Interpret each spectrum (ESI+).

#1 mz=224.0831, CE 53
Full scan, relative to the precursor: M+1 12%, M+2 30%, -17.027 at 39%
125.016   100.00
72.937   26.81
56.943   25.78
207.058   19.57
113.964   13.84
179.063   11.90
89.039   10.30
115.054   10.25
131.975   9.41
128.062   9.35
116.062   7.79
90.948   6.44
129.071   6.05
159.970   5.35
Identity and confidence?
The ion is C12H15ClNO+. Confidence 1.00. RT = 18.1 min.
Fragment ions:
  89.039 C7H5+ (C5H10ClNO lost)
  115.054 C9H7+ (C3H8ClNO lost)
  125.016 C7H6Cl+ (C5H9NO lost)
  129.071 C10H9+ (C2H6ClNO lost)
  179.063 C11H12Cl+ (CH3NO lost)
  207.058 C12H12ClO+ (NH3 lost)

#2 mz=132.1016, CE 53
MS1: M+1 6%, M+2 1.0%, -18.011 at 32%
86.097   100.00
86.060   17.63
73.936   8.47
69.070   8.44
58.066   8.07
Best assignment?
C6H14NO2+; most likely C6H13NO2 as [M+H]+. No structure assigned. Confidence 0.77. RT = 18.2 min.
Chance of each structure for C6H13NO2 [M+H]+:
  Isoleucine, CCC(C)C(N)C(=O)O 0.27
  Leucine, CC(C)CC(N)C(=O)O 0.06
  other 0.67
Fragment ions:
  58.066 C3H8N+ (C3H6O2 lost)
  69.070 C5H9+ (CH5NO2 lost)
  86.060 C4H8NO+ (C2H6O lost)
  86.097 C5H12N+ (CH2O2 lost)

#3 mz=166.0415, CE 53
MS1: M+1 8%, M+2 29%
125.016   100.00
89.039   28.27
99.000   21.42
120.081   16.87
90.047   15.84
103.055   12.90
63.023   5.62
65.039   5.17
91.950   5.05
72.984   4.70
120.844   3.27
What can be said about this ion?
The ion is C9H9ClN+. Class: Benzene and substituted derivatives. Confidence 0.99. RT = 18.1 min.
Fragment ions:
  63.023 C5H3+ (C4H6ClN lost)
  65.039 C5H5+ (C4H4ClN lost)
  72.984 C3H2Cl+ (C6H7N lost)
  89.039 C7H5+ (C2H4ClN lost)
  90.047 C7H6+•
  99.000 C5H4Cl+ (C4H5N lost)
  103.055 C8H7+ (CH2ClN lost)
  125.016 C7H6Cl+ (C2H3N lost)

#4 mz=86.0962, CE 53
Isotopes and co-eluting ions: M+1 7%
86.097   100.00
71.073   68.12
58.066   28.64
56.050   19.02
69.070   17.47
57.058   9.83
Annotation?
The ion is C5H12N+. Confidence 1.00. RT = 18.1 min.
Fragment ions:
  56.050 C3H6N+ (C2H6 lost)
  58.066 C3H8N+ (C2H4 lost)
  69.070 C5H9+ (NH3 lost)
  86.097 precursor

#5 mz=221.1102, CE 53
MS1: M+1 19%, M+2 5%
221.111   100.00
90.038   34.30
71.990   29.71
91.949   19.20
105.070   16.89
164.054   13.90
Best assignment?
Xylazine, Cc1cccc(C)c1NC1=NCCCS1 or a close isomer (C12H16N2S, [M+H]+). Confidence 0.92. RT = 18.1 min.
Chance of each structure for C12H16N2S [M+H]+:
  Xylazine, Cc1cccc(C)c1NC1=NCCCS1 0.41
  N-(2,4-dimethylphenyl)-5,6-dihydro-4H-1,3-thiazin-2-amine, Cc1ccc(NC2=NCCCS2)c(C)c1 0.05
  N-(3,5-dimethylphenyl)-5,6-dihydro-4H-1,3-thiazin-2-amine, Cc1cc(C)cc(NC2=NCCCS2)c1 0.03
  other 0.51
Fragment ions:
  71.990 C2H2NS+ (C10H15N lost)
  90.038 C3H8NS+ (C9H9N lost)
  105.070 C8H9+ (C4H8N2S lost)
  164.054 C9H10NS+ (C3H7N lost)
  221.111 precursor

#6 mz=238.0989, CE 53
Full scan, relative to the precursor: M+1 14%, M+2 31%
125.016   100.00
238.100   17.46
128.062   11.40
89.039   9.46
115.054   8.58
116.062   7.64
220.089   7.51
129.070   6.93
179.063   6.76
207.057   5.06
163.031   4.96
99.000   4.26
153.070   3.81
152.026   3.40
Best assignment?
Neutral formula C13H16ClNO ([M+H]+); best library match Ketamine, SMILES CNC1(c2ccccc2Cl)CCCCC1=O. Stereochemistry is not determined. RT = 18.2 min.
Fragment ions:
  89.039 C7H5+ (C6H12ClNO lost)
  99.000 C5H4Cl+ (C8H13NO lost)
  115.054 C9H7+ (C4H10ClNO lost)
  125.016 C7H6Cl+ chlorobenzyl
  128.062 C10H8+•
  129.070 C10H9+ (C3H8ClNO lost)
  152.026 C8H7ClN+ (C5H10O lost)
  163.031 C10H8Cl+ (C3H9NO lost)
  238.100 precursor

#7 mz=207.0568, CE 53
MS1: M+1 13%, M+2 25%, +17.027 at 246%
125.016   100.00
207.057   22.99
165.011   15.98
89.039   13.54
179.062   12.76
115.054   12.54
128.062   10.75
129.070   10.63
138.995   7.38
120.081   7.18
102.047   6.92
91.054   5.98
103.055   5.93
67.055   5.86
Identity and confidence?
The ion is C12H12ClO+. Confidence 0.99. RT = 18.2 min.
Chance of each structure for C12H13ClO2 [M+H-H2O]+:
  2-(2-chlorophenyl)-2-hydroxycyclohexan-1-one, O=C1CCCCC1(O)c1ccccc1Cl 0.15
  other 0.85
Fragment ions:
  67.055 C5H7+ (C7H5ClO lost)
  89.039 C7H5+ (C5H7ClO lost)
  91.054 C7H7+ (C5H5ClO lost)
  103.055 C8H7+ (C4H5ClO lost)
  115.054 C9H7+ (C3H5ClO lost)
  125.016 C7H6Cl+ (C5H6O lost)
  128.062 C10H8+•
  129.070 C10H9+ (C2H3ClO lost)
  138.995 C7H4ClO+ (C5H8 lost)
  165.011 C9H6ClO+ (C3H6 lost)
  179.062 C11H12Cl+ (CO lost)
  207.057 precursor

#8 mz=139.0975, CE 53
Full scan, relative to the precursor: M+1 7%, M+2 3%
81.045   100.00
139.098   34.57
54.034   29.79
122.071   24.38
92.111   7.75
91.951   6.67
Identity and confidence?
The ion is C6H11N4+. Class: Diazines. Confidence 1.00. RT = 18.1 min.
Fragment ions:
  54.034 C3H4N+ (C3H7N3 lost)
  81.045 C4H5N2+ (C2H6N2 lost)
  122.071 C6H8N3+ (NH3 lost)
  139.098 precursor

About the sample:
Sample origin: Rattus norvegicus
Acquired on: Thermo Q Exactive Orbitrap
Study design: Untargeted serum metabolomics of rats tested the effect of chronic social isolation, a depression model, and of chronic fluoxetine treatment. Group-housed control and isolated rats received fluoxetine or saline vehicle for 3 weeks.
Sample: time: 3 weeks treatment; dose: 15 mg/kg/day; treatment: fluoxetine; health: control (group housed); material: serum
Dataset: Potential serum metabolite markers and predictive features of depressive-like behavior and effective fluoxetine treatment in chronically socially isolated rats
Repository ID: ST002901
